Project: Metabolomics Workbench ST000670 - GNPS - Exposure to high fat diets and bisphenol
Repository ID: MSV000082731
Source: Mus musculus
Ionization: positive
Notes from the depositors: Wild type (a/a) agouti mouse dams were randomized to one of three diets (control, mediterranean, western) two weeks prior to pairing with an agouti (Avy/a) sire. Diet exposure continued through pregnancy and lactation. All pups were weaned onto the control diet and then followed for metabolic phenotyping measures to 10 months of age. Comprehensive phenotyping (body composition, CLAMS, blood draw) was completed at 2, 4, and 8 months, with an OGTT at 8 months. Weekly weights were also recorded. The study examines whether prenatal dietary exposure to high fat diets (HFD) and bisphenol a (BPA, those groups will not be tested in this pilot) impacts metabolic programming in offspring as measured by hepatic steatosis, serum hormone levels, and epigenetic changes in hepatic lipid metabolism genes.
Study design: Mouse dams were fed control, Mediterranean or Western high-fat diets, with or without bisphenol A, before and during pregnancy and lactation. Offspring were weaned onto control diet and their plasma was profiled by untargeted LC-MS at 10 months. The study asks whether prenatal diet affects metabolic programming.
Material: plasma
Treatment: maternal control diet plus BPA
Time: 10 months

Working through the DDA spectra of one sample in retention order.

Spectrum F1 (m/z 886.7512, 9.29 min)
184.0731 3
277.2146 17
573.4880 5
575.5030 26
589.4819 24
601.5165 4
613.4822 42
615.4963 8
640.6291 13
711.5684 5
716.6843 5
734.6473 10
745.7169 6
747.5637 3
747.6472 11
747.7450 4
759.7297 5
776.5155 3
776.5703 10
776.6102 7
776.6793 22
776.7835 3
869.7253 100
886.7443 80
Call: Composition C55H100NO7+; not identified further. Class: Glycerolipids. Estimated probability 0.99.
Annotated peaks: m/z 886.7443 precursor; m/z 869.7253 C55H97O7+ (NH3 lost); m/z 776.6793 C48H90NO6+; m/z 747.6472 C47H87O6+; m/z 745.7169 C53H93O+; m/z 615.4963 C39H67O5+; m/z 613.4822 C39H65O5+; m/z 589.4819 C37H65O5+; m/z 575.5030 C37H67O4+; m/z 573.4880 C37H65O4+; m/z 277.2146 C18H29O2+

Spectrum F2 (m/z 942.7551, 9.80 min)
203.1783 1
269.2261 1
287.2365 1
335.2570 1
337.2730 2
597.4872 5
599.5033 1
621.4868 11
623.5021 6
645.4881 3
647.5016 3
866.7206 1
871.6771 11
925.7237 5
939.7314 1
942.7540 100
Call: triacylglycerol; TG 58:11; C61H96O6; [M+NH4]+.
Annotated peaks: m/z 942.7540 precursor; m/z 925.7237 C61H97O6+ (NH3 lost); m/z 871.6771 C57H91O6+ (C4H9N lost); m/z 866.7206 C55H96NO6+ (C6H4 lost); m/z 647.5016 C43H67O4+; m/z 645.4881 C43H65O4+; m/z 623.5021 C41H67O4+; m/z 621.4868 C41H65O4+; m/z 599.5033 C39H67O4+; m/z 597.4872 C39H65O4+; m/z 337.2730 C21H37O3+; m/z 335.2570 C21H35O3+; m/z 287.2365 C20H31O+; m/z 269.2261 C20H29+; m/z 203.1783 C15H23+

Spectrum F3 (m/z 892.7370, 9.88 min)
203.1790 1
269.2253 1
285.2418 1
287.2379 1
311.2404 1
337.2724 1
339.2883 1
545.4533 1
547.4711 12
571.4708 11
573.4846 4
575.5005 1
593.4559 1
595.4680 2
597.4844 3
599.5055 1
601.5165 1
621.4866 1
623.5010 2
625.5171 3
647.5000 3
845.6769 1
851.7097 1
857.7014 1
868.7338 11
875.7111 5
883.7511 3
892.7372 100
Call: Composition C57H98NO6+; not identified further. Class: Glycerolipids. Estimated probability 0.99.
Annotated peaks: m/z 892.7372 precursor; m/z 875.7111 C57H95O6+ (NH3 lost); m/z 857.7014 C57H93O5+ (H2O + NH3 lost); m/z 851.7097 C55H95O6+ (C2H3N lost); m/z 647.5000 C43H67O4+; m/z 625.5171 C41H69O4+; m/z 623.5010 C41H67O4+; m/z 621.4866 C41H65O4+; m/z 601.5165 C39H69O4+; m/z 597.4844 C39H65O4+; m/z 595.4680 C39H63O4+; m/z 593.4559 C39H61O4+; m/z 575.5005 C37H67O4+; m/z 573.4846 C37H65O4+; m/z 571.4708 C37H63O4+; m/z 547.4711 C35H63O4+; m/z 545.4533 C35H61O4+; m/z 339.2883 C21H39O3+; m/z 337.2724 C21H37O3+; m/z 287.2379 C20H31O+; m/z 285.2418 C17H33O3+; m/z 269.2253 C20H29+; m/z 203.1790 C15H23+

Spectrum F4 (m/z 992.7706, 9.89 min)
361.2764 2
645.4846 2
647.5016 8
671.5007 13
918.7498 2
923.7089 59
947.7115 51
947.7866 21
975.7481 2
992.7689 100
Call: Level 3: TG 62:14 | C65H98O6 | [M+NH4]+.
Annotated peaks: m/z 992.7689 precursor; m/z 975.7481 C65H99O6+ (NH3 lost); m/z 947.7115 C63H95O6+ (C2H7N lost); m/z 923.7089 C61H95O6+ (C4H7N lost); m/z 671.5007 C45H67O4+; m/z 647.5016 C43H67O4+

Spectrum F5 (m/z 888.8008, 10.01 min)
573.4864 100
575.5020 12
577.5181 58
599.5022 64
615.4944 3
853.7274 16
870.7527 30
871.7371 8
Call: Likely formula C56H102O6 ([M+NH4]+, ion C56H106NO6+). Class: Glycerolipids. Estimated probability 0.97.
Annotated peaks: m/z 577.5181 C37H69O4+; m/z 575.5020 C37H67O4+; m/z 573.4864 C37H65O4+
